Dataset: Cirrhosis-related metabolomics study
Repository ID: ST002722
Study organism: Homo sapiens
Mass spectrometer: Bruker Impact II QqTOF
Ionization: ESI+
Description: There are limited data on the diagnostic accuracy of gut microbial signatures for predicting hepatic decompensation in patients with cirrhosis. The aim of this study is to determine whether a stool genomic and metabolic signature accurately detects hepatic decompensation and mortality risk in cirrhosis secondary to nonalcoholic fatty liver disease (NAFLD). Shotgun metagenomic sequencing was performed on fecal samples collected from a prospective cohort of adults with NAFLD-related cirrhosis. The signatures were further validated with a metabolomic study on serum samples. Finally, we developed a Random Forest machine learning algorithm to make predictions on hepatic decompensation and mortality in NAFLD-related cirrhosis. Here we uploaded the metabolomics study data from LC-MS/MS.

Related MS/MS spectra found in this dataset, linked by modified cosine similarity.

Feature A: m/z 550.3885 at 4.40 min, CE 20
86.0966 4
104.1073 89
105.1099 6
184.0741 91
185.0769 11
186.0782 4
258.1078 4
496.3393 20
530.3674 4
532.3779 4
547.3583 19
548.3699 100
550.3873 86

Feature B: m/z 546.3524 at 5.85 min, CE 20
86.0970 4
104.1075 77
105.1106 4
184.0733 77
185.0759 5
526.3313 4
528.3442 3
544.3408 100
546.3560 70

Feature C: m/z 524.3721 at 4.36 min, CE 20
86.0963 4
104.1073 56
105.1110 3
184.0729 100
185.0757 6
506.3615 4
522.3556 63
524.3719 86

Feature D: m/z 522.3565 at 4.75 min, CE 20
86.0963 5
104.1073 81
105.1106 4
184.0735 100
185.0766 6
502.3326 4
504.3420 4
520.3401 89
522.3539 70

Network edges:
B = D +C2 (23.9958)
C = D +H2 (2.0156)
A = C +C2H2 (26.0164)

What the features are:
B: Fragments are those of a lysophosphatidylcholine. Mass fits LPC 20:3, C28H52NO7P, as [M+H]+.
D: lysophosphatidylcholine; LPC 18:1; C26H52NO7P; [M+H]+.
C: lysophosphatidylcholine; LPC 18:0; C26H54NO7P; [M+H]+. Branching and the place of the chain on the backbone are not determined.
A: lysophosphatidylcholine; LPC 20:1; C28H56NO7P; [M+H]+. The chain is known only by its carbons and double bonds.
